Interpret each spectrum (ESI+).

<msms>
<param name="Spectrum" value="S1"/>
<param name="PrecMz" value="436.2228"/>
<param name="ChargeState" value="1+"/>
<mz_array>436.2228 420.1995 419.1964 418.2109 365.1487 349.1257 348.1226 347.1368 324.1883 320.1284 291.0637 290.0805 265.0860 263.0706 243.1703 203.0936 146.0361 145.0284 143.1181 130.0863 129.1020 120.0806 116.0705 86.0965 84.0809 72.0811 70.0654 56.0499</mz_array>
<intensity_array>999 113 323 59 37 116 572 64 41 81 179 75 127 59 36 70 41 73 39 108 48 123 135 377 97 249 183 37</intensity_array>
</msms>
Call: Ion C25H30N3O4+, likely [M+H]+ of C25H29N3O4; structure open. Confidence 0.89. Eluted at 149 s.
Structure candidates for C25H29N3O4 [M+H]+, most likely first: Cadabicine, O=C1C=Cc2ccc(O)c(c2)Oc2ccc(cc2)C=CC(=O)NCCCNCCCCN1 22%; O=C1C=Cc2ccc(cc2)Oc2cc(ccc2O)C=CC(=O)NCCCNCCCCN1 (in silico) 6%; none of these 72%
Peak assignments: 436.2228 = precursor; 419.1964 = C25H27N2O4+ (loss of NH3); 418.2109 = C25H28N3O3+ (loss of H2O); 365.1487 = C21H21N2O4+ (loss of C4H9N); 348.1226 = C21H18NO4+ (loss of C4H12N2); 320.1284 = C20H18NO3+; 290.0805 = C18H12NO3+; 265.0860 = C17H13O3+; 263.0706 = C17H11O3+; 243.1703 = C12H23N2O3+; 203.0936 = C12H13NO2+•; 145.0284 = C9H5O2+; 143.1181 = C7H15N2O+; 130.0863 = C6H12NO2+; 129.1020 = C6H13N2O+; 120.0806 = C8H10N+; 116.0705 = C5H10NO2+; 86.0965 = C5H12N+; 84.0809 = C5H10N+; 72.0811 = C4H10N+; 70.0654 = C4H8N+; 56.0499 = C3H6N+

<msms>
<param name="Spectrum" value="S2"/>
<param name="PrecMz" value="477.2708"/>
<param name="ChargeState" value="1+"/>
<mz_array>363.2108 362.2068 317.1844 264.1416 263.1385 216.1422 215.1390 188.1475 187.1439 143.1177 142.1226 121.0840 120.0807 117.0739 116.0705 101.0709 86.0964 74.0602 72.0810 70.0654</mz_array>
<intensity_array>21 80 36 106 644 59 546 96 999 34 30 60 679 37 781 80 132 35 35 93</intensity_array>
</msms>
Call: Ion C24H37N4O6+, likely [M+H]+ of C24H36N4O6; structure open. Likely class: Polypeptides. Confidence 0.99. Eluted at 153 s.
Structure candidates for C24H36N4O6 [M+H]+, most likely first: CCC(C)C(NC(=O)C(N)C(C)O)C(=O)NC(Cc1ccccc1)C(=O)N1CCCC1C(=O)O (in silico) 19%; CC(C)CC(NC(=O)C(N)C(C)O)C(=O)NC(Cc1ccccc1)C(=O)N1CCCC1C(=O)O (in silico) 3%; none of these 78%
Peak assignments: 362.2068 = C19H28N3O4+; 263.1385 = C14H19N2O3+; 215.1390 = C10H19N2O3+; 187.1439 = C9H19N2O2+; 120.0807 = C8H10N+; 116.0705 = C5H10NO2+; 101.0709 = C4H9N2O+; 86.0964 = C5H12N+; 70.0654 = C4H8N+

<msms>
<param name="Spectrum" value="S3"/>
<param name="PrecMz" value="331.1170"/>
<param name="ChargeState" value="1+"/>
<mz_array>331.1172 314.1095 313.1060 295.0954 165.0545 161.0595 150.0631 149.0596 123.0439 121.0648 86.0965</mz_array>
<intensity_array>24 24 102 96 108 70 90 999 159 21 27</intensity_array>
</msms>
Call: Ion C18H19O6+, likely [M+H]+ of C18H18O6; structure open. Likely class: Furanoid lignans. Confidence 0.99. Eluted at 147 s.
Structure candidates for C18H18O6 [M+H]+, most likely first: 3,4-bis[(3,4-dihydroxyphenyl)methyl]oxolan-2-one, O=C1OCC(Cc2ccc(O)c(O)c2)C1Cc1ccc(O)c(O)c1 13%; O=C1OCC(Cc2cc(O)cc(O)c2)C1Cc1cc(O)cc(O)c1 (in silico) 6%; none of these 81%
Peak assignments: 331.1172 = precursor; 313.1060 = C18H17O5+ (loss of H2O); 295.0954 = C18H15O4+ (loss of 2 H2O); 165.0545 = C9H9O3+; 161.0595 = C10H9O2+; 149.0596 = C9H9O2+; 123.0439 = C7H7O2+

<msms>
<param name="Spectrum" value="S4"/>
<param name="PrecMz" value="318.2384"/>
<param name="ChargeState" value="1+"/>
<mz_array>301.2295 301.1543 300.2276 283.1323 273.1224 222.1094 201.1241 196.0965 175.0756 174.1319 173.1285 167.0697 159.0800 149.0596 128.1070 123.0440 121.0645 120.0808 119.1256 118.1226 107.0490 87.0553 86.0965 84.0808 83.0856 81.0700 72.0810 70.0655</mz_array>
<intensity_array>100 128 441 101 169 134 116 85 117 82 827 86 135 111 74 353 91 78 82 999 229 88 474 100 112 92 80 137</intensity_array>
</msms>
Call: Formula C15H31N3O4 ([M+H]+), rings plus double bonds: 2. No structure assigned. Eluted at 152 s.
Peak assignments: 300.2276 = C15H30N3O3+ (loss of H2O); 201.1241 = C9H17N2O3+; 173.1285 = C8H17N2O2+; 167.0697 = C9H11O3+; 159.0800 = C11H11O+; 149.0596 = C9H9O2+; 128.1070 = C7H14NO+; 123.0440 = C7H7O2+; 121.0645 = C8H9O+; 120.0808 = C8H10N+; 118.1226 = C6H16NO+; 107.0490 = C7H7O+; 87.0553 = C3H7N2O+; 86.0965 = C5H12N+; 84.0808 = C5H10N+; 83.0856 = C6H11+; 81.0700 = C6H9+; 72.0810 = C4H10N+; 70.0655 = C4H8N+

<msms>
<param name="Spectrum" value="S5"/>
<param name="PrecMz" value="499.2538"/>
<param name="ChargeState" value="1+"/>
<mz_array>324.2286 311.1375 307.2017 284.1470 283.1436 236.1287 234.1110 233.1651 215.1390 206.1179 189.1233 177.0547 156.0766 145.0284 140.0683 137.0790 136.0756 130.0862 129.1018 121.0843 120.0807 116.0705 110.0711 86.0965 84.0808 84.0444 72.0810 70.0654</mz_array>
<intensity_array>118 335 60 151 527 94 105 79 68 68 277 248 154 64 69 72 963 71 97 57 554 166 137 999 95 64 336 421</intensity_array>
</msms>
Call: Ion C26H35N4O6+, likely [M+H]+ of C26H34N4O6; structure open. Likely class: Polypeptides. Confidence 0.98. Eluted at 146 s.
Structure candidates for C26H34N4O6 [M+H]+, most likely first: CCC(C)C(NC(=O)C(Cc1ccccc1)NC(=O)C(N)Cc1ccc(O)cc1)C(=O)NCC(=O)O (in silico) 15%; none of these 85%
Peak assignments: 324.2286 = C17H30N3O3+; 311.1375 = C18H19N2O3+; 307.2017 = C17H27N2O3+; 283.1436 = C17H19N2O2+; 236.1287 = C13H18NO3+; 234.1110 = C11H14N4O2+•; 233.1651 = C14H21N2O+; 215.1390 = C10H19N2O3+; 206.1179 = C12H16NO2+; 189.1233 = C8H17N2O3+; 177.0547 = C10H9O3+; 156.0766 = C6H10N3O2+; 145.0284 = C9H5O2+; 136.0756 = C8H10NO+; 130.0862 = C6H12NO2+; 129.1018 = C6H13N2O+; 120.0807 = C8H10N+; 116.0705 = C5H10NO2+; 110.0711 = C5H8N3+; 86.0965 = C5H12N+; 84.0808 = C5H10N+; 84.0444 = C4H6NO+; 72.0810 = C4H10N+; 70.0654 = C4H8N+

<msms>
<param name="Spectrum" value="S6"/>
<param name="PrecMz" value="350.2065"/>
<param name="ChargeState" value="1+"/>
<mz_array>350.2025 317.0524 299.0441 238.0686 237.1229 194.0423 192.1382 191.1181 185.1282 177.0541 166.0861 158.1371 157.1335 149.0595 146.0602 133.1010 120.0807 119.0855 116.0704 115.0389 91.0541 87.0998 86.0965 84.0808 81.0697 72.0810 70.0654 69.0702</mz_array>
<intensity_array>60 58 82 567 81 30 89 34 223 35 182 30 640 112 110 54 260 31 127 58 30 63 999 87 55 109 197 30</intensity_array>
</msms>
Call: Ion C18H28N3O4+, likely [M+H]+ of C18H27N3O4; structure open. Confidence 0.96. Eluted at 145 s.
Structure candidates for C18H27N3O4 [M+H]+, most likely first: Leu-Ala-Phe, CC(C)CC(N)C(=O)NC(C)C(=O)NC(Cc1ccccc1)C(=O)O 8%; Ala-Ile-Phe, CCC(C)C(NC(=O)C(C)N)C(=O)NC(Cc1ccccc1)C(=O)O 4%; none of these 88%
Peak assignments: 237.1229 = C12H17N2O3+; 192.1382 = C12H18NO+; 185.1282 = C9H17N2O2+; 166.0861 = C9H12NO2+; 157.1335 = C8H17N2O+; 149.0595 = C9H9O2+; 146.0602 = C9H8NO+; 133.1010 = C10H13+; 120.0807 = C8H10N+; 116.0704 = C5H10NO2+; 115.0389 = C5H7O3+; 86.0965 = C5H12N+; 84.0808 = C5H10N+; 81.0697 = C6H9+; 72.0810 = C4H10N+; 70.0654 = C4H8N+

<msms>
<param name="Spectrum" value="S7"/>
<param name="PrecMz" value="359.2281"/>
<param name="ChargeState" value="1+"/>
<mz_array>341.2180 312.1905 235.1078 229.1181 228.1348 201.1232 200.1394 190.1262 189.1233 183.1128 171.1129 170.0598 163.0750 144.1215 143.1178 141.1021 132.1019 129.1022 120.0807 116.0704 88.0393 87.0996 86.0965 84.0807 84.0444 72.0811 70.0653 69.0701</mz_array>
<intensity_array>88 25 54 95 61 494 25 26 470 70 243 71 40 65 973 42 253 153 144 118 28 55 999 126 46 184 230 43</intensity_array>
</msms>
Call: Ion C16H31N4O5+, likely [M+H]+ of C16H30N4O5; structure open. Likely class: Polypeptides. Confidence 0.97. Eluted at 141 s.
Peak assignments: 341.2180 = C16H29N4O4+ (loss of H2O); 229.1181 = C10H17N2O4+; 228.1348 = C10H18N3O3+; 201.1232 = C9H17N2O3+; 189.1233 = C8H17N2O3+; 183.1128 = C9H15N2O2+; 171.1129 = C8H15N2O2+; 170.0598 = C11H8NO+; 143.1178 = C7H15N2O+; 141.1021 = C7H13N2O+; 132.1019 = C6H14NO2+; 129.1022 = C6H13N2O+; 120.0807 = C8H10N+; 116.0704 = C5H10NO2+; 86.0965 = C5H12N+; 84.0807 = C5H10N+; 84.0444 = C4H6NO+; 72.0811 = C4H10N+; 70.0653 = C4H8N+; 69.0701 = C5H9+

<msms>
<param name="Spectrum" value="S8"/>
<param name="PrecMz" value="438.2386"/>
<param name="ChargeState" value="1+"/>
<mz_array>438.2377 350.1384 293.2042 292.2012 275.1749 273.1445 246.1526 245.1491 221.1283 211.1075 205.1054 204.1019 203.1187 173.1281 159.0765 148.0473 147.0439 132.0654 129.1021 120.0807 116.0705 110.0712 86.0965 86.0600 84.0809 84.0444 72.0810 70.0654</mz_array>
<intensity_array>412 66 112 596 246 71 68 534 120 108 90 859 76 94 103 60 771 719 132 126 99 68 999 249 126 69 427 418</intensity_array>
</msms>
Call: Ion C25H32N3O4+, likely [M+H]+ of C25H31N3O4; structure open. Confidence 0.94. Eluted at 143 s.
Structure candidates for C25H31N3O4 [M+H]+, most likely first: Dicoumaroyl Spermidine, O=C(C=Cc1ccc(O)cc1)NCCCCNCCCNC(=O)C=Cc1ccc(O)cc1 29%; O=C1CC(c2ccc(O)cc2)NCCCN(C(=O)C=Cc2ccc(O)cc2)CCCCN1 20%; O=C1CC(c2ccc(O)cc2)NCCCCN(C(=O)C=Cc2ccc(O)cc2)CCCN1 (in silico) 3%; none of these 48%
Peak assignments: 438.2377 = precursor; 350.1384 = C21H20NO4+ (loss of C4H12N2); 292.2012 = C16H26N3O2+; 275.1749 = C16H23N2O2+; 245.1491 = C11H21N2O4+; 221.1283 = C12H17N2O2+; 211.1075 = C10H15N2O3+; 204.1019 = C12H14NO2+; 203.1187 = C12H15N2O+; 173.1281 = C8H17N2O2+; 159.0765 = C6H11N2O3+; 147.0439 = C9H7O2+; 132.0654 = C5H10NO3+; 129.1021 = C6H13N2O+; 120.0807 = C8H10N+; 116.0705 = C5H10NO2+; 110.0712 = C5H8N3+; 86.0965 = C5H12N+; 86.0600 = C4H8NO+; 84.0809 = C5H10N+; 84.0444 = C4H6NO+; 72.0810 = C4H10N+; 70.0654 = C4H8N+

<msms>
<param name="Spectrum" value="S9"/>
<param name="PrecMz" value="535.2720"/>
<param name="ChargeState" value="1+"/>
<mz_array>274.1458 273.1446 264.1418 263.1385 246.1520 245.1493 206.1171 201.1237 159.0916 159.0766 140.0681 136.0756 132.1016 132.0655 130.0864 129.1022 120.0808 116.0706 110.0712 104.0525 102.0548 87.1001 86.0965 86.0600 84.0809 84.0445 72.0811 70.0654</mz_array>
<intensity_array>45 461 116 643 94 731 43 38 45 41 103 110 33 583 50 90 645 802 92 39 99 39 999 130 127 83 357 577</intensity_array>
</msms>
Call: Composition C26H39N4O8+; not identified further. Confidence 0.94. Eluted at 155 s.
Peak assignments: 273.1446 = C12H21N2O5+; 263.1385 = C14H19N2O3+; 245.1493 = C11H21N2O4+; 206.1171 = C12H16NO2+; 159.0916 = C10H11N2+; 159.0766 = C6H11N2O3+; 136.0756 = C8H10NO+; 132.0655 = C5H10NO3+; 130.0864 = C6H12NO2+; 129.1022 = C6H13N2O+; 120.0808 = C8H10N+; 116.0706 = C5H10NO2+; 110.0712 = C5H8N3+; 102.0548 = C4H8NO2+; 86.0965 = C5H12N+; 86.0600 = C4H8NO+; 84.0809 = C5H10N+; 84.0445 = C4H6NO+; 72.0811 = C4H10N+; 70.0654 = C4H8N+

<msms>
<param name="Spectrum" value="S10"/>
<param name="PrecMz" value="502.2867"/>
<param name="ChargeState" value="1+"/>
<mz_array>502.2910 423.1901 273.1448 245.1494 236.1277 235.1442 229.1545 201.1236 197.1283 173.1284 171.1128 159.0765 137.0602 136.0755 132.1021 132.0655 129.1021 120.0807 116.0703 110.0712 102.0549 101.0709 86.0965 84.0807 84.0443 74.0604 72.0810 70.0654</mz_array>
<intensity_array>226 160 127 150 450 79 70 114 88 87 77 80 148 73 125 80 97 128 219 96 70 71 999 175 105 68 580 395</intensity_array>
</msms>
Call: Ion C27H40N3O6+, likely [M+H]+ of C27H39N3O6; structure open. Confidence 0.93. Eluted at 143 s.
Structure candidates for C27H39N3O6 [M+H]+, most likely first: COc1cc(CCC(=O)NCCCCNCCCNC(=O)CCc2ccc(O)c(OC)c2)ccc1O (in silico) 7%; COc1cc(CCC(=O)NCCCN(CCCCN)C(=O)CCc2ccc(O)c(OC)c2)ccc1O (in silico) 3%; none of these 90%
Peak assignments: 502.2910 = precursor; 273.1448 = C12H21N2O5+; 245.1494 = C11H21N2O4+; 236.1277 = C13H18NO3+; 235.1442 = C13H19N2O2+; 229.1545 = C11H21N2O3+; 201.1236 = C9H17N2O3+; 197.1283 = C10H17N2O2+; 173.1284 = C8H17N2O2+; 171.1128 = C8H15N2O2+; 159.0765 = C6H11N2O3+; 137.0602 = C8H9O2+; 136.0755 = C8H10NO+; 132.1021 = C6H14NO2+; 132.0655 = C5H10NO3+; 129.1021 = C6H13N2O+; 120.0807 = C8H10N+; 116.0703 = C5H10NO2+; 110.0712 = C5H8N3+; 102.0549 = C4H8NO2+; 101.0709 = C4H9N2O+; 86.0965 = C5H12N+; 84.0807 = C5H10N+; 84.0443 = C4H6NO+; 74.0604 = C3H8NO+; 72.0810 = C4H10N+; 70.0654 = C4H8N+

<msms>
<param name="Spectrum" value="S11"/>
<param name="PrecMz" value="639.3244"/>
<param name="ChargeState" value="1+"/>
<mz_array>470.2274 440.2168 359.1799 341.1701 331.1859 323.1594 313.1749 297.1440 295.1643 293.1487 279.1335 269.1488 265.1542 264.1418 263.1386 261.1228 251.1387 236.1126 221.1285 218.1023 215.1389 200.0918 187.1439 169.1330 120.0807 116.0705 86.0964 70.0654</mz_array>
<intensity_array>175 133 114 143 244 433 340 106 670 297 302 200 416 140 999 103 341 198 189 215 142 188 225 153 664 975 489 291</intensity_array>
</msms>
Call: Ion C30H47N4O11+, likely [M+H]+ of C30H46N4O11; structure open. Confidence 0.96. Eluted at 153 s.
Structure candidates for C30H46N4O11 [M+H]+, most likely first: CC(C)CC(NC(=O)C(NCC(=O)C(O)C(O)C(O)CO)C(C)O)C(=O)NC(Cc1ccccc1)C(=O)N1CCCC1C(=O)O (in silico) 18%; none of these 82%
Peak assignments: 359.1799 = C16H27N2O7+; 341.1701 = C16H25N2O6+; 331.1859 = C15H27N2O6+; 323.1594 = C16H23N2O5+; 313.1749 = C15H25N2O5+; 297.1440 = C14H21N2O5+; 295.1643 = C15H23N2O4+; 293.1487 = C15H21N2O4+; 279.1335 = C14H19N2O4+; 269.1488 = C13H21N2O4+; 265.1542 = C14H21N2O3+; 263.1386 = C14H19N2O3+; 261.1228 = C14H17N2O3+; 251.1387 = C13H19N2O3+; 236.1126 = C9H18NO6+; 221.1285 = C12H17N2O2+; 218.1023 = C9H16NO5+; 215.1389 = C10H19N2O3+; 200.0918 = C9H14NO4+; 187.1439 = C9H19N2O2+; 169.1330 = C9H17N2O+; 120.0807 = C8H10N+; 116.0705 = C5H10NO2+; 86.0964 = C5H12N+; 70.0654 = C4H8N+

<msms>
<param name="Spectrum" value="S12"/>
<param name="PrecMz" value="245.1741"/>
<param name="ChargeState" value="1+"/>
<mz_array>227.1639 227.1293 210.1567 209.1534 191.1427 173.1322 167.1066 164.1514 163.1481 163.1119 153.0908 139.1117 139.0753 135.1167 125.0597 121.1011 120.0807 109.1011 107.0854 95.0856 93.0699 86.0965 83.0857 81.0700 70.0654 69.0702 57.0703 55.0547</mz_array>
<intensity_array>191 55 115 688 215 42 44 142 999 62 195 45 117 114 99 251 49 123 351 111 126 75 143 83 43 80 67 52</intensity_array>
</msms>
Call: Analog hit: 3-hydroxylauric acid | CCCCCCCCCC(O)CC(=O)O | [M+H]+ | delta +27.9949 | +CO. So [M+H]+ of C13H24O4. Treat the relationship as a lead only. Eluted at 144 s.
Peak assignments: 227.1639 = C13H23O3+ (loss of H2O); 209.1534 = C13H21O2+ (loss of 2 H2O); 191.1427 = C13H19O+ (loss of 3 H2O); 167.1066 = C10H15O2+ (loss of C3H10O2); 163.1481 = C12H19+ (loss of CH6O4); 163.1119 = C11H15O+ (loss of C2H10O3); 139.1117 = C9H15O+; 135.1167 = C10H15+; 125.0597 = C7H9O2+; 121.1011 = C9H13+; 109.1011 = C8H13+; 107.0854 = C8H11+; 95.0856 = C7H11+; 93.0699 = C7H9+; 83.0857 = C6H11+; 81.0700 = C6H9+

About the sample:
Sample origin: Mus musculus
MS platform: Q Exactive
Sample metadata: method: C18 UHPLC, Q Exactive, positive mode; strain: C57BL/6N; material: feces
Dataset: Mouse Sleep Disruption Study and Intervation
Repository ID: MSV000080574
